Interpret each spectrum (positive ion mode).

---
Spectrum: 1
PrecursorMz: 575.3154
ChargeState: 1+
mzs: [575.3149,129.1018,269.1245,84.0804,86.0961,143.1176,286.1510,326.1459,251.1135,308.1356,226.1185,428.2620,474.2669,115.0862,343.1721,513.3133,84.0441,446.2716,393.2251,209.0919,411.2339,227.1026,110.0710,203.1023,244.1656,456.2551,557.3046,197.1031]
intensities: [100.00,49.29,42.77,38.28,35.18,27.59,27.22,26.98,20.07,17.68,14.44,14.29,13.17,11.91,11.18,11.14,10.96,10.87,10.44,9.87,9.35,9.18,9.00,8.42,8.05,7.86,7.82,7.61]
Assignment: Ion C23H43N8O9+, likely [M+H]+ of C23H42N8O9; structure open. Retention 1.5 min.
Peak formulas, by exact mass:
84.0441 = C4H6NO+
84.0804 = C5H10N+
86.0961 = C5H12N+
110.0710 = C5H8N3+
115.0862 = C5H11N2O+
129.1018 = C6H13N2O+
143.1176 = C7H15N2O+
203.1023 = C8H15N2O4+
209.0919 = C10H13N2O3+
226.1185 = C10H16N3O3+
227.1026 = C10H15N2O4+
244.1656 = C11H22N3O3+
446.2716 = C18H36N7O6+
456.2551 = C19H34N7O6+
474.2669 = C19H36N7O7+
513.3133 = C22H41N8O6+ (loss of CH2O3)
557.3046 = C23H41N8O8+ (loss of H2O)
575.3149 = precursor

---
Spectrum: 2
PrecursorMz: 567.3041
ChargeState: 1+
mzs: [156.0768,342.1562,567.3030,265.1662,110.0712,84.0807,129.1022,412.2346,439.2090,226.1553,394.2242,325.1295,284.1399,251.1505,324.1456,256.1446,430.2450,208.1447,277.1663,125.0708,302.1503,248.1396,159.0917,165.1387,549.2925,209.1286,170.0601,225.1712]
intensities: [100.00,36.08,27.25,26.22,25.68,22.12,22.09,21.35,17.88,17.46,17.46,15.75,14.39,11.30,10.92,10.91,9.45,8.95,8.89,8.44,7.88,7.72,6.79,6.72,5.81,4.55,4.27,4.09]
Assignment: Ion C28H39N8O5+, likely [M+H]+ of C28H38N8O5; structure open. Retention 1.3 min.
Ranked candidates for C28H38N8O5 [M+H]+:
10% NCCCCC(N)C(=O)N1CCCC1C(=O)NC(Cc1c[nH]c2ccccc12)C(=O)NC(Cc1cnc[nH]1)C(=O)O (in silico)
90% other
Peak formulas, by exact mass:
84.0807 = C5H10N+
110.0712 = C5H8N3+
125.0708 = C6H9N2O+
129.1022 = C6H13N2O+
156.0768 = C6H10N3O2+
159.0917 = C10H11N2+
165.1387 = C10H17N2+
170.0601 = C11H8NO+
208.1447 = C11H18N3O+
209.1286 = C11H17N2O2+
225.1712 = C11H21N4O+
226.1553 = C11H20N3O2+
248.1396 = C13H18N3O2+
251.1505 = C12H19N4O2+
256.1446 = C15H18N3O+
265.1662 = C13H21N4O2+
277.1663 = C14H21N4O2+
284.1399 = C16H18N3O2+
302.1503 = C16H20N3O3+
324.1456 = C17H18N5O2+
325.1295 = C17H17N4O3+
342.1562 = C17H20N5O3+
394.2242 = C22H28N5O2+
412.2346 = C22H30N5O3+
430.2450 = C22H32N5O4+
439.2090 = C22H27N6O4+
549.2925 = C28H37N8O4+ (loss of H2O)
567.3030 = precursor

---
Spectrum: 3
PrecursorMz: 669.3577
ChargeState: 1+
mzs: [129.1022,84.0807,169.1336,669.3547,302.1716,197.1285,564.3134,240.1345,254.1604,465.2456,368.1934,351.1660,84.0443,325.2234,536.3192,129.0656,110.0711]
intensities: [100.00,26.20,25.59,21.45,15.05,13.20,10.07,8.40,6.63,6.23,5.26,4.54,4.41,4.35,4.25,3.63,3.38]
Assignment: Ion C29H49N8O10+, likely [M+H]+ of C29H48N8O10; structure open. Retention 1.3 min.
Ranked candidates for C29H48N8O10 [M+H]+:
16% CC(C)C(NC(=O)C1CCCN1C(=O)C(CCCCN)NC(=O)C(CCC(N)=O)NC(=O)C1CCC(=O)N1)C(=O)NC(CO)C(=O)O (in silico)
84% other
Peak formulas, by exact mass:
84.0443 = C4H6NO+
84.0807 = C5H10N+
129.1022 = C6H13N2O+
169.1336 = C9H17N2O+
197.1285 = C10H17N2O2+
240.1345 = C11H18N3O3+
564.3134 = C26H42N7O7+
669.3547 = precursor

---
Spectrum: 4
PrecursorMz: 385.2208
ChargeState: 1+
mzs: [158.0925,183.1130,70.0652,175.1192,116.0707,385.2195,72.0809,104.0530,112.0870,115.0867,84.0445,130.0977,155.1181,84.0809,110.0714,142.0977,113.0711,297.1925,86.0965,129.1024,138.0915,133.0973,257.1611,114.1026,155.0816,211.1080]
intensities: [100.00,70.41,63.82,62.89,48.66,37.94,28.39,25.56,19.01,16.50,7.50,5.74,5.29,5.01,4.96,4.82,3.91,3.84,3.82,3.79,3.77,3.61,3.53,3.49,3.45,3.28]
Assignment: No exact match. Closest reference: Pyroglutamylisoleucylarginine, CCC(C)C(NC(=O)C1CCC(=O)N1)C(=O)NC(CCCN=C(N)N)C(=O)O ([M+H]+ 399.2350), shifted by -14.0157 (-CH2). Likely C16H28N6O5, observed as [M+H]+. Most simply one CH2 fewer (demethylated form or lower homolog), position undetermined. The formula is firmer than the structure. Retention 1.4 min.
Peak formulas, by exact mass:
70.0652 = C4H8N+
72.0809 = C4H10N+
84.0445 = C4H6NO+
84.0809 = C5H10N+
86.0965 = C5H12N+
110.0714 = C5H8N3+
112.0870 = C5H10N3+
113.0711 = C5H9N2O+
114.1026 = C5H12N3+
115.0867 = C5H11N2O+
116.0707 = C5H10NO2+
130.0977 = C5H12N3O+
133.0973 = C5H13N2O2+
142.0977 = C6H12N3O+
155.1181 = C8H15N2O+
158.0925 = C6H12N3O2+
175.1192 = C6H15N4O2+
183.1130 = C9H15N2O2+
211.1080 = C10H15N2O3+
257.1611 = C11H21N4O3+
297.1925 = C14H25N4O3+ (loss of C2H4N2O2)
385.2195 = precursor

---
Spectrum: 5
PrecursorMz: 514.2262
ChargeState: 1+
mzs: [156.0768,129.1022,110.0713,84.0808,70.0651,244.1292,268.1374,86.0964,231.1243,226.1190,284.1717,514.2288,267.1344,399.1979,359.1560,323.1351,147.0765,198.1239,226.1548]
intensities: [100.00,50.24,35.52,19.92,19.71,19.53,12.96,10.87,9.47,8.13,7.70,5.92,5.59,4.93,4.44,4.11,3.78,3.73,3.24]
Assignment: Ion C20H32N7O9+, likely [M+H]+ of C20H31N7O9; structure open. Retention 1.5 min.
Ranked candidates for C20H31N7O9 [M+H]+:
10% NCCCCC(NC(=O)C(CC(=O)O)NC(=O)C(N)CC(=O)O)C(=O)NC(Cc1cnc[nH]1)C(=O)O (in silico)
90% other
Peak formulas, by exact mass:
70.0651 = C4H8N+
84.0808 = C5H10N+
86.0964 = C5H12N+
110.0713 = C5H8N3+
129.1022 = C6H13N2O+
156.0768 = C6H10N3O2+
226.1190 = C10H16N3O3+
231.1243 = C12H15N4O+
244.1292 = C10H18N3O4+
359.1560 = C14H23N4O7+
399.1979 = C16H27N6O6+
514.2288 = precursor

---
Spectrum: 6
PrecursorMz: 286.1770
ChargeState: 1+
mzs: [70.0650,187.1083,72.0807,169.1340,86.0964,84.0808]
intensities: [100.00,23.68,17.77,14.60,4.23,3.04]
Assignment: Ion C13H24N3O4+, likely [M+H]+ of C13H23N3O4; structure open. Retention 1.3 min.
Peak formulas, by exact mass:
70.0650 = C4H8N+
72.0807 = C4H10N+
86.0964 = C5H12N+
169.1340 = C9H17N2O+
187.1083 = C8H15N2O3+ (loss of C5H9NO)

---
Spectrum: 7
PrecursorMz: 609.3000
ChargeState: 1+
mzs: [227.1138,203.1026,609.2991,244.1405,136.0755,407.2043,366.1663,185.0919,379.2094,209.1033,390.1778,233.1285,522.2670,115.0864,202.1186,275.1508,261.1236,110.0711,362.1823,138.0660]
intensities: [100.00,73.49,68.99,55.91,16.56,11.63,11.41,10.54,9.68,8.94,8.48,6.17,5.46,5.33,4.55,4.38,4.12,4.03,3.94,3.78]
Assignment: Ion C26H41N8O9+, likely [M+H]+ of C26H40N8O9; structure open. Retention 1.3 min.
Ranked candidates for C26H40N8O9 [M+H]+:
14% N=C(N)NCCCC(NC(=O)C(N)CO)C(=O)NC(Cc1ccc(O)cc1)C(=O)N1CCCC1C(=O)NC(CO)C(=O)O (in silico)
86% other
Peak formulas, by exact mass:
110.0711 = C5H8N3+
115.0864 = C5H11N2O+
136.0755 = C8H10NO+
185.0919 = C8H13N2O3+
202.1186 = C8H16N3O3+
203.1026 = C8H15N2O4+
209.1033 = C9H13N4O2+
227.1138 = C9H15N4O3+
233.1285 = C13H17N2O2+
244.1405 = C9H18N5O3+
261.1236 = C14H17N2O3+
275.1508 = C14H19N4O2+
366.1663 = C17H24N3O6+
522.2670 = C23H36N7O7+ (loss of C3H5NO2)
609.2991 = precursor

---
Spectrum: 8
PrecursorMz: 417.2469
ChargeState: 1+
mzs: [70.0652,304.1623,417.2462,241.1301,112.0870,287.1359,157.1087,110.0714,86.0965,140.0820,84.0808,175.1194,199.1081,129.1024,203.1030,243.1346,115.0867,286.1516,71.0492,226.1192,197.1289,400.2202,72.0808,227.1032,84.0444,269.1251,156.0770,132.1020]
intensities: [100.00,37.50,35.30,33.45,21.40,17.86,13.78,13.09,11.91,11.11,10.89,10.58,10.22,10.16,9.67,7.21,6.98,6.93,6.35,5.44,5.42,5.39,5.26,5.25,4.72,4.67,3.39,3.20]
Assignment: Ion C17H33N6O6+, likely [M+H]+ of C17H32N6O6; structure open. Retention 1.5 min.
Peak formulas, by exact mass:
70.0652 = C4H8N+
71.0492 = C4H7O+
72.0808 = C4H10N+
84.0444 = C4H6NO+
84.0808 = C5H10N+
86.0965 = C5H12N+
110.0714 = C5H8N3+
112.0870 = C5H10N3+
115.0867 = C5H11N2O+
129.1024 = C6H13N2O+
140.0820 = C6H10N3O+
157.1087 = C6H13N4O+
175.1194 = C6H15N4O2+
197.1289 = C10H17N2O2+
199.1081 = C9H15N2O3+
203.1030 = C8H15N2O4+
226.1192 = C10H16N3O3+
241.1301 = C10H17N4O3+
269.1251 = C11H17N4O4+
286.1516 = C11H20N5O4+
287.1359 = C11H19N4O5+
304.1623 = C11H22N5O5+
400.2202 = C17H30N5O6+ (loss of NH3)
417.2462 = precursor

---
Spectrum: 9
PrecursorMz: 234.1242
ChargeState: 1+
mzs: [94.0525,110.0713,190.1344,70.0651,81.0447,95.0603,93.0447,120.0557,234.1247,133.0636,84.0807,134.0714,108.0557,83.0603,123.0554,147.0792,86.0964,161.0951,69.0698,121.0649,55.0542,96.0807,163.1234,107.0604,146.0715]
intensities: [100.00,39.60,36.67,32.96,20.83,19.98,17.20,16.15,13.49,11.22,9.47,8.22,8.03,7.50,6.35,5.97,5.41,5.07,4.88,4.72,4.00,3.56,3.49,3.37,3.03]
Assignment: Ion C12H16N3O2+, likely [M+H]+ of C12H15N3O2; structure open. Retention 1.4 min.
Peak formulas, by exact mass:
69.0698 = C5H9+
70.0651 = C4H8N+
81.0447 = C4H5N2+
83.0603 = C4H7N2+
84.0807 = C5H10N+
86.0964 = C5H12N+
93.0447 = C5H5N2+
94.0525 = C5H6N2+•
95.0603 = C5H7N2+
108.0557 = C5H6N3+
110.0713 = C5H8N3+
120.0557 = C6H6N3+
121.0649 = C8H9O+
123.0554 = C6H7N2O+
133.0636 = C7H7N3+•
134.0714 = C7H8N3+
190.1344 = C11H16N3+ (loss of CO2)
234.1247 = precursor

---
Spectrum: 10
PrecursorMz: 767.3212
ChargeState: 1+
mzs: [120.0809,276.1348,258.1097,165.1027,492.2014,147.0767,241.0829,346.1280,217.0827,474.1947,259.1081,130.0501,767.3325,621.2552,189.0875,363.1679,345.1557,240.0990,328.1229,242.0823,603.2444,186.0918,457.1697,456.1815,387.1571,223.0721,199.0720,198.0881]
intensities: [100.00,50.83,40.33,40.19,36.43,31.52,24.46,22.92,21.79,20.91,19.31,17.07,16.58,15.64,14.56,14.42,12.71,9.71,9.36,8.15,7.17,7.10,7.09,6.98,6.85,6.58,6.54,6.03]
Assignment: Ion C32H47N8O14+, likely [M+H]+ of C32H46N8O14; structure open. Retention 1.5 min.
Ranked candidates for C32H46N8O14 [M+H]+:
48% NC(=O)CCC(NC(=O)C(CCC(=O)O)NC(=O)C(CCC(=O)O)NC(=O)C(CO)NC(=O)C(CCC(N)=O)NC(=O)C(N)Cc1ccccc1)C(=O)O
52% other
Peak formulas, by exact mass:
120.0809 = C8H10N+
130.0501 = C5H8NO3+
147.0767 = C5H11N2O3+
165.1027 = C9H13N2O+
186.0918 = C12H12NO+
198.0881 = C8H12N3O3+
242.0823 = C14H12NO3+
259.1081 = C14H15N2O3+
276.1348 = C14H18N3O3+
346.1280 = C18H20NO6+

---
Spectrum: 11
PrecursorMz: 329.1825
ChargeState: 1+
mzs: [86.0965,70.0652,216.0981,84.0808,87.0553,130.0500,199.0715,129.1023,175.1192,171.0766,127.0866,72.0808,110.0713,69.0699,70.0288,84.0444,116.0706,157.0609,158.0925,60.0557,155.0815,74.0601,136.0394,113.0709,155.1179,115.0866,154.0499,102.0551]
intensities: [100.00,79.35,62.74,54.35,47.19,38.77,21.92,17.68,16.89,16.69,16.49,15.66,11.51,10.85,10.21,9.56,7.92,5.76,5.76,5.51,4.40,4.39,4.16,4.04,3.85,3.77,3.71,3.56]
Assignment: The ion is C14H25N4O5+. Retention 1.5 min.
Peak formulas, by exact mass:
69.0699 = C5H9+
70.0288 = C3H4NO+
70.0652 = C4H8N+
72.0808 = C4H10N+
74.0601 = C3H8NO+
84.0444 = C4H6NO+
84.0808 = C5H10N+
86.0965 = C5H12N+
87.0553 = C3H7N2O+
110.0713 = C5H8N3+
113.0709 = C5H9N2O+
116.0706 = C5H10NO2+
127.0866 = C6H11N2O+
129.1023 = C6H13N2O+
130.0500 = C5H8NO3+
136.0394 = C7H6NO2+
155.0815 = C7H11N2O2+
157.0609 = C6H9N2O3+
158.0925 = C6H12N3O2+
171.0766 = C7H11N2O3+
175.1192 = C6H15N4O2+
199.0715 = C8H11N2O4+
216.0981 = C8H14N3O4+

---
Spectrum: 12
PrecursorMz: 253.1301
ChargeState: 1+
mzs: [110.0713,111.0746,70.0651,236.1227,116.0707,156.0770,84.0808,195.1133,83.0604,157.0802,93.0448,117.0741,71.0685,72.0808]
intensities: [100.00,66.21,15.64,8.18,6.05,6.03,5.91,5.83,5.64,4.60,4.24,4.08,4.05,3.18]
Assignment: Ion C11H17N4O3+, likely [M+H]+ of C11H16N4O3; structure open. Retention 1.5 min.
Ranked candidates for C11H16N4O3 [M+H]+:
52% Pro-His, O=C(O)C(Cc1cnc[nH]1)NC(=O)C1CCCN1
12% Histidylproline, NC(Cc1c[nH]cn1)C(=O)N1CCCC1C(=O)O
36% other
Peak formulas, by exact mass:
70.0651 = C4H8N+
83.0604 = C4H7N2+
84.0808 = C5H10N+
93.0448 = C5H5N2+
110.0713 = C5H8N3+
116.0707 = C5H10NO2+
156.0770 = C6H10N3O2+ (loss of C5H7NO)
195.1133 = C10H15N2O2+ (loss of CH2N2O)

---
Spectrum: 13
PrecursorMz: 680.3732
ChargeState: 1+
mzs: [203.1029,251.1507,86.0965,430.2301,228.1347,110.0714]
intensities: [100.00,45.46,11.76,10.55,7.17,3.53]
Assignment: Ion C30H50N9O9+, likely [M+H]+ of C30H49N9O9; structure open. Retention 1.4 min.
Peak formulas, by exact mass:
86.0965 = C5H12N+
203.1029 = C8H15N2O4+
228.1347 = C10H18N3O3+
251.1507 = C12H19N4O2+

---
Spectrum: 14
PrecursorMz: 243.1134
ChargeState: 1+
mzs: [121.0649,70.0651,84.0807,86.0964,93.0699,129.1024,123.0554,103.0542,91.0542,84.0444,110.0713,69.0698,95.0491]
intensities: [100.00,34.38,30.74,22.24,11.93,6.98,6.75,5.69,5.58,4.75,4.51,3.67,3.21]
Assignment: The ion is C14H15N2O2+. Retention 1.5 min.
Peak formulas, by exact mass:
70.0651 = C4H8N+
84.0444 = C4H6NO+
84.0807 = C5H10N+
91.0542 = C7H7+
93.0699 = C7H9+
103.0542 = C8H7+
121.0649 = C8H9O+
123.0554 = C6H7N2O+

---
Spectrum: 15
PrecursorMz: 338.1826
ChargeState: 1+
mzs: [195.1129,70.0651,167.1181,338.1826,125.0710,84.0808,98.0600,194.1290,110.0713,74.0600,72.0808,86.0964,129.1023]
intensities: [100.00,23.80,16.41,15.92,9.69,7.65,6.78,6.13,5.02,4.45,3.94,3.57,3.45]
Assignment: The ion is C15H24N5O4+. Retention 1.4 min.
Peak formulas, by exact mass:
70.0651 = C4H8N+
74.0600 = C3H8NO+
84.0808 = C5H10N+
98.0600 = C5H8NO+
110.0713 = C5H8N3+
125.0710 = C6H9N2O+
167.1181 = C9H15N2O+
194.1290 = C10H16N3O+
195.1129 = C10H15N2O2+
338.1826 = precursor

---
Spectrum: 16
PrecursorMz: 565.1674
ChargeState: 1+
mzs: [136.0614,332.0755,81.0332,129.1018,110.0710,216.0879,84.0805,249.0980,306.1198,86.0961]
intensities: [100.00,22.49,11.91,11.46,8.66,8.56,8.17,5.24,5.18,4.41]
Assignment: Ion C20H26N10O8P+, likely [M+H]+ of C20H25N10O8P; structure open. Class: Purine nucleotides. Retention 1.3 min.
Ranked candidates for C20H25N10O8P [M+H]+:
26% dApdA, Nc1ncnc2c1ncn2C1CC(O)C(COP(=O)(O)OC2CC(n3cnc4c(N)ncnc43)OC2CO)O1
19% Nc1ncnc2c1ncn2C1CC(O)C(COP(=O)(O)OCC2OC(n3cnc4c(N)ncnc43)CC2O)O1
55% other
Peak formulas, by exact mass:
81.0332 = C5H5O+
84.0805 = C5H10N+
86.0961 = C5H12N+
110.0710 = C5H8N3+
129.1018 = C6H13N2O+

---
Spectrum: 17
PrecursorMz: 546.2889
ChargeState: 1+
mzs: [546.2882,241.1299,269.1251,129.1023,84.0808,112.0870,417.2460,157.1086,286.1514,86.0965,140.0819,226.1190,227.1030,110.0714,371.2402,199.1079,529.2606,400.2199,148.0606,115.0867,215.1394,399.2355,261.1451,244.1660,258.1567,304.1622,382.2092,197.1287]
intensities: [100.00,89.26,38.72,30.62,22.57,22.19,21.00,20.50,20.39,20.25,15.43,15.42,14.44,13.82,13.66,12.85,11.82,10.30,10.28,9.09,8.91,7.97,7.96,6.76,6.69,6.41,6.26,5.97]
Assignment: Ion C22H40N7O9+, likely [M+H]+ of C22H39N7O9; structure open. Retention 1.4 min.
Peak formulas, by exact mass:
84.0808 = C5H10N+
86.0965 = C5H12N+
110.0714 = C5H8N3+
112.0870 = C5H10N3+
115.0867 = C5H11N2O+
129.1023 = C6H13N2O+
140.0819 = C6H10N3O+
148.0606 = C5H10NO4+
157.1086 = C6H13N4O+
197.1287 = C10H17N2O2+
199.1079 = C9H15N2O3+
215.1394 = C10H19N2O3+
226.1190 = C10H16N3O3+
227.1030 = C10H15N2O4+
241.1299 = C10H17N4O3+
244.1660 = C11H22N3O3+
258.1567 = C10H20N5O3+
269.1251 = C11H17N4O4+
286.1514 = C11H20N5O4+
304.1622 = C11H22N5O5+
400.2199 = C17H30N5O6+
417.2460 = C17H33N6O6+
529.2606 = C22H37N6O9+ (loss of NH3)
546.2882 = precursor

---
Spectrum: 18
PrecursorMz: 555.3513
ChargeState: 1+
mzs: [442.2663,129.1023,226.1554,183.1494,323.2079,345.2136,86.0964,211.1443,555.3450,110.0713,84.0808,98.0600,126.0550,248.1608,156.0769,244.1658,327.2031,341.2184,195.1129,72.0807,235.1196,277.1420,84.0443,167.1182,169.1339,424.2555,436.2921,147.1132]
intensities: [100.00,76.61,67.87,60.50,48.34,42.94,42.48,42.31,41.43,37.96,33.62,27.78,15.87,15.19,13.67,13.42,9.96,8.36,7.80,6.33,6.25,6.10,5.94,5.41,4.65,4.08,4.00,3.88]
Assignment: Ion C26H47N6O7+, likely [M+H]+ of C26H46N6O7; structure open. Class: Polypeptides. Retention 1.3 min.
Peak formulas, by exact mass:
72.0807 = C4H10N+
84.0443 = C4H6NO+
84.0808 = C5H10N+
86.0964 = C5H12N+
98.0600 = C5H8NO+
110.0713 = C5H8N3+
126.0550 = C6H8NO2+
129.1023 = C6H13N2O+
156.0769 = C6H10N3O2+
167.1182 = C9H15N2O+
169.1339 = C9H17N2O+
183.1494 = C10H19N2O+
195.1129 = C10H15N2O2+
211.1443 = C11H19N2O2+
226.1554 = C11H20N3O2+
235.1196 = C11H15N4O2+
244.1658 = C11H22N3O3+
248.1608 = C10H22N3O4+
327.2031 = C15H27N4O4+
341.2184 = C16H29N4O4+
345.2136 = C15H29N4O5+
424.2555 = C20H34N5O5+
436.2921 = C22H38N5O4+
442.2663 = C20H36N5O6+
555.3450 = precursor

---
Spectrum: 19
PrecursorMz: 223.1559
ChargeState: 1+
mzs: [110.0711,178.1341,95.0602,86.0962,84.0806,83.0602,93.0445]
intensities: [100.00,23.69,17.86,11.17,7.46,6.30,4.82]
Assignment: The ion is C11H19N4O+. Class: Carboxylic acids and derivatives. Retention 1.4 min.
Peak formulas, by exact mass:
83.0602 = C4H7N2+
84.0806 = C5H10N+
86.0962 = C5H12N+
93.0445 = C5H5N2+
95.0602 = C5H7N2+
110.0711 = C5H8N3+
178.1341 = C10H16N3+ (loss of CH3NO)

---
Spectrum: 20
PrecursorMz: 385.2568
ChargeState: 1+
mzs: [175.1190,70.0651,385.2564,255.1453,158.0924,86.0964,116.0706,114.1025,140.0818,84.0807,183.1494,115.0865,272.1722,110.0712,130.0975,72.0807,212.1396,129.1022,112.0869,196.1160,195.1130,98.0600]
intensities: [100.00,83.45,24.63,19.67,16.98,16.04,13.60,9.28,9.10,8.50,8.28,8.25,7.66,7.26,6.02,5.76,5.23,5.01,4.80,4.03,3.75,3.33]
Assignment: Ion C17H33N6O4+, likely [M+H]+ of C17H32N6O4; structure open. Class: Polypeptides. Retention 1.3 min.
Ranked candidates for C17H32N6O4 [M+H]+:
18% leucylprolylarginine, CC(C)CC(N)C(=O)N1CCCC1C(=O)NC(CCCN=C(N)N)C(=O)O
12% Ile-Pro-Arg, CCC(C)C(N)C(=O)N1CCCC1C(=O)NC(CCCN=C(N)N)C(=O)O
70% other
Peak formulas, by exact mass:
70.0651 = C4H8N+
72.0807 = C4H10N+
84.0807 = C5H10N+
86.0964 = C5H12N+
110.0712 = C5H8N3+
112.0869 = C5H10N3+
114.1025 = C5H12N3+
115.0865 = C5H11N2O+
116.0706 = C5H10NO2+
129.1022 = C6H13N2O+
130.0975 = C5H12N3O+
140.0818 = C6H10N3O+
158.0924 = C6H12N3O2+
175.1190 = C6H15N4O2+
183.1494 = C10H19N2O+
212.1396 = C10H18N3O2+
255.1453 = C11H19N4O3+
272.1722 = C11H22N5O3+
385.2564 = precursor

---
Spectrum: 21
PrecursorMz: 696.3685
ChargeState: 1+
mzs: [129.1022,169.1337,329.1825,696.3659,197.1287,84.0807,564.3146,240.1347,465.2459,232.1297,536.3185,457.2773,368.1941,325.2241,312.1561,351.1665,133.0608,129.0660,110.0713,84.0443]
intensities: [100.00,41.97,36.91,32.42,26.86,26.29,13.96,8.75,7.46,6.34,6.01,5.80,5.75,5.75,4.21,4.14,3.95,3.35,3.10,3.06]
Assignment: Ion C30H50N9O10+, likely [M+H]+ of C30H49N9O10; structure open. Class: Polypeptides. Retention 1.5 min.
Ranked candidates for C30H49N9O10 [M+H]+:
14% CC(C)C(NC(=O)C1CCCN1C(=O)C(CCCCN)NC(=O)C(CCC(N)=O)NC(=O)C1CCC(=O)N1)C(=O)NC(CC(N)=O)C(=O)O (in silico)
86% other
Peak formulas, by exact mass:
84.0807 = C5H10N+
129.1022 = C6H13N2O+
169.1337 = C9H17N2O+
197.1287 = C10H17N2O2+
240.1347 = C11H18N3O3+
325.2241 = C16H29N4O3+
564.3146 = C26H42N7O7+
696.3659 = precursor

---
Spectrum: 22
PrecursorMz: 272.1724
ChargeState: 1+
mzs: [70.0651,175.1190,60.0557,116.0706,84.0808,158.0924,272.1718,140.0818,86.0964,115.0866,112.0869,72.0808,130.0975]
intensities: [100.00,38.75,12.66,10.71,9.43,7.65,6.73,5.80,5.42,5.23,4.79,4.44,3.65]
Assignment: Ion C11H22N5O3+, likely [M+H]+ of C11H21N5O3; structure open. Class: Carboxylic acids and derivatives. Retention 1.3 min.
Ranked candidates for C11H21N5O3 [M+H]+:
40% NC(N)=NCCCC(N)C(=O)N1CCCC1C(=O)O
7% Prolylarginine, N=C(N)NCCCC(NC(=O)C1CCCN1)C(=O)O
53% other
Peak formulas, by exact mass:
70.0651 = C4H8N+
72.0808 = C4H10N+
84.0808 = C5H10N+
86.0964 = C5H12N+
112.0869 = C5H10N3+
115.0866 = C5H11N2O+
116.0706 = C5H10NO2+
140.0818 = C6H10N3O+
158.0924 = C6H12N3O2+
175.1190 = C6H15N4O2+ (loss of C5H7NO)
272.1718 = precursor

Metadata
Sample origin: Escherichia coli
Instrument: Orbitrap ID-X
Extract: XAD resin
Method: Orbitrap ID-X LC-MS/MS
Medium: LB
Study: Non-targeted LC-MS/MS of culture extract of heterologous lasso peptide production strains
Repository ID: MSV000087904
